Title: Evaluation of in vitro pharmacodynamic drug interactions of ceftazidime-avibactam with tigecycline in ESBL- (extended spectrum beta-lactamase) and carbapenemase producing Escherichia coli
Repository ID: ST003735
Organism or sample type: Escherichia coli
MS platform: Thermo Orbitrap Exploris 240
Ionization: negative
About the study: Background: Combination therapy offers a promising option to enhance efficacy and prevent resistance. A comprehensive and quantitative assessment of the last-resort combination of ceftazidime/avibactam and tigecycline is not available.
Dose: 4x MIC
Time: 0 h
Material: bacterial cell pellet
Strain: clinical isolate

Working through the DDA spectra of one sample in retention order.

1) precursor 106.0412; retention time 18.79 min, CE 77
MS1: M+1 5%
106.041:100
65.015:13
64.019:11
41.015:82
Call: Main product ions: 65.015 C3HN2-, 64.019 C4H2N-. Ion C5H4N3-, likely [M-H]- of C5H5N3; structure open. Confidence 0.90.
Possible structures for C5H5N3 [M-H]- (probability): 5-ethynyl-1H-imidazol-2-amine, C#Cc1cnc(N)[nH]1, p=10% | CC(CC#N)=NC#N (in silico), p=4% | none of these, p=86%

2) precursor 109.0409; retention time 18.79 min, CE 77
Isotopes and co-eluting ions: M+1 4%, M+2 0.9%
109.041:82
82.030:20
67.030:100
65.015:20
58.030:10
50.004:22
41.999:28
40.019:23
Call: Main product ions: 82.030 C4H4NO-, 67.030 C3H3N2-, 65.015 C3HN2-, 50.004 C3N-, 41.999 CNO-, 40.019 C2H2N-. Ion C5H5N2O-, likely [M-H]- of C5H6N2O; structure open. Confidence 0.99.
Possible structures for C5H6N2O [M-H]- (probability): N-[(Z)-2-cyanoethenyl]acetamide, CC(=O)NC=CC#N, p=30% | N-(1-cyanoethenyl)acetamide, C=C(C#N)NC(C)=O, p=8% | none of these, p=62%

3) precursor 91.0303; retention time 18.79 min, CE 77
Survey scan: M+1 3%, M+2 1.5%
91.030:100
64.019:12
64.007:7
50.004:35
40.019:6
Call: Ion C5H3N2-, likely [M-H]- of C5H4N2; structure open. Confidence 0.98.
Possible structures for C5H4N2 [M-H]- (probability): Pyrrole-2-carbonitrile, N#Cc1ccc[nH]1, p=8% | 1H-pyrrole-3-carbonitrile, N#Cc1cc[nH]c1, p=6% | none of these, p=86%

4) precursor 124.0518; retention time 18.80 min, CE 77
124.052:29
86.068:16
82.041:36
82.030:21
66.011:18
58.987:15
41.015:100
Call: Fragment formulas: 82.041 C3H4N3-, 82.030 C4H4NO-. Composition C5H6N3O-; not identified further. Confidence 1.00.

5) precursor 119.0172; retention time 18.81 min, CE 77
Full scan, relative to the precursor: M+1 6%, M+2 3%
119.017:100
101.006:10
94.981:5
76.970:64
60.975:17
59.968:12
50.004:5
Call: Main product ions: 101.006 C4H5OS-, 76.970 CHO2S-, 60.975 CHOS-. Tentative composition C4H7O2S-. Confidence 0.51.

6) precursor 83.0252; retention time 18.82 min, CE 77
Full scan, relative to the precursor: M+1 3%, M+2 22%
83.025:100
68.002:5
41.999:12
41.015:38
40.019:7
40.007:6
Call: Fragment formulas: 41.999 CNO-, 40.019 C2H2N-. Ion C3H3N2O-, likely [M-H]- of C3H4N2O; structure open. Confidence 0.98.
Possible structures for C3H4N2O [M-H]- (probability): N-cyanoacetamide, CC(=O)NC#N, p=31% | none of these, p=69%

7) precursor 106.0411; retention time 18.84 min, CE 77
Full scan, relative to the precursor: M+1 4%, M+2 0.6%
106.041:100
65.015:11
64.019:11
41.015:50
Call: Fragments: 65.015 C3HN2-, 64.019 C4H2N-. Composition C5H4N3-; not identified further. Confidence 1.00.

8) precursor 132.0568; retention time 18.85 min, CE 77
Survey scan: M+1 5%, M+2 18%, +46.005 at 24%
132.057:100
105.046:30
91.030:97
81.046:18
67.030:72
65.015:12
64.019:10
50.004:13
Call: Assigned ions: 105.046 C6H5N2-, 91.030 C5H3N2-, 67.030 C3H3N2-, 65.015 C3HN2-, 64.019 C4H2N-, 50.004 C3N-. Ion C7H6N3-, likely [M-H]- of C7H7N3; structure open. Confidence 0.99.
Possible structures for C7H7N3 [M-H]- (probability): imidazo[1,2-a]pyridin-5-amine, Nc1cccc2nccn12, p=9% | 1-(1H-pyrrol-2-yl)imidazole, c1c[nH]c(-n2ccnc2)c1, p=8% | 1-(1H-pyrrol-3-yl)imidazole, c1cn(-c2cc[nH]c2)cn1, p=3% | none of these, p=80%

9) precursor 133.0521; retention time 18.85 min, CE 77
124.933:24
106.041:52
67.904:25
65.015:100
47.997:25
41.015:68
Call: Fragment formulas: 106.041 C5H4N3-, 65.015 C3HN2-. Composition C6H5N4-; not identified further. Confidence 1.00.

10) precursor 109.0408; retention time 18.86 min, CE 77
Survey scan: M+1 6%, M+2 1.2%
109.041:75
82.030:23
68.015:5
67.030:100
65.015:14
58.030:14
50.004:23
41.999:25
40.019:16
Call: Peaks explained: 82.030 C4H4NO-, 67.030 C3H3N2-, 50.004 C3N-, 41.999 CNO-. Ion C5H5N2O-, likely [M-H]- of C5H6N2O; structure open. Confidence 0.99.
Possible structures for C5H6N2O [M-H]- (probability): N-[(Z)-2-cyanoethenyl]acetamide, CC(=O)NC=CC#N, p=30% | N-(1-cyanoethenyl)acetamide, C=C(C#N)NC(C)=O, p=8% | none of these, p=62%

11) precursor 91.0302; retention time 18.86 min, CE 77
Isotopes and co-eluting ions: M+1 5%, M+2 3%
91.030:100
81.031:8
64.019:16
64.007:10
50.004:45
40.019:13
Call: Peaks explained: 64.019 C4H2N-, 50.004 C3N-. Composition C5H3N2-; not identified further. Confidence 1.00.

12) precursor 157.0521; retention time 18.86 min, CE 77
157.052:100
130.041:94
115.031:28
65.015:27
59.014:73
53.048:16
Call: Ion C8H5N4-, likely [M-H]- of C8H6N4; structure open. Confidence 0.93.
Possible structures for C8H6N4 [M-H]- (probability): [3-(cyanoamino)phenyl]cyanamide, N#CNc1cccc(NC#N)c1, p=6% | [2-(cyanoamino)phenyl]cyanamide, N#CNc1ccccc1NC#N, p=6% | quinoxaline-2,3-diimine, N=C1N=c2ccccc2=NC1=N, p=5% | [4-(cyanoamino)phenyl]cyanamide, N#CNc1ccc(NC#N)cc1, p=4% | none of these, p=79%

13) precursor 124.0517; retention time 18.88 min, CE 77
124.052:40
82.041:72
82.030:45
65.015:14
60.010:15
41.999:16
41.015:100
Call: Main product ions: 82.041 C3H4N3-, 82.030 C4H4NO-, 65.015 C3HN2-, 41.999 CNO-. Composition C5H6N3O-; not identified further. Confidence 1.00.

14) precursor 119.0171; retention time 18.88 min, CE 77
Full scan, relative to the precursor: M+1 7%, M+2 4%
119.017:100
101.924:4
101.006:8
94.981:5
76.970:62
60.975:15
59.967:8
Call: Peaks explained: 101.006 C4H5OS-, 76.970 CHO2S-, 60.975 CHOS-. Tentative composition C4H7O2S-. Likely class: Sulfonyls. Confidence 0.51.

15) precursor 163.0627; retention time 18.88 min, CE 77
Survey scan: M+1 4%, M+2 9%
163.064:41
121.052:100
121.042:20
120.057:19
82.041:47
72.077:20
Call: Ion C7H7N4O-, likely [M-H]- of C7H8N4O; structure open. Confidence 0.98.

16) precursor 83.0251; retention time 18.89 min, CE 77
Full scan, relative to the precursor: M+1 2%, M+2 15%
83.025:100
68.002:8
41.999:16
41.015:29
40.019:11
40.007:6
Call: Fragments: 41.999 CNO-, 40.019 C2H2N-. Composition C3H3N2O-; not identified further. Confidence 1.00.

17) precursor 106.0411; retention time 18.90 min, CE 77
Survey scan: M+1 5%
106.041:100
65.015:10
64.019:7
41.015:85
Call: Assigned ions: 65.015 C3HN2-, 64.019 C4H2N-. Ion C5H4N3-, likely [M-H]- of C5H5N3; structure open. Confidence 0.90.
Possible structures for C5H5N3 [M-H]- (probability): 5-ethynyl-1H-imidazol-2-amine, C#Cc1cnc(N)[nH]1, p=10% | CC(CC#N)=NC#N (in silico), p=4% | none of these, p=86%

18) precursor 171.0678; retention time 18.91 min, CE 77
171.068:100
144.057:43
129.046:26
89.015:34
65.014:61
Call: Assigned ions: 144.057 C8H6N3-, 65.014 C3HN2-. Ion C9H7N4-, likely [M-H]- of C9H8N4; structure open. Confidence 0.98.
Possible structures for C9H8N4 [M-H]- (probability): 2-amino-4,6-dimethylpyridine-3,5-dicarbonitrile, Cc1nc(N)c(C#N)c(C)c1C#N, p=24% | none of these, p=76%
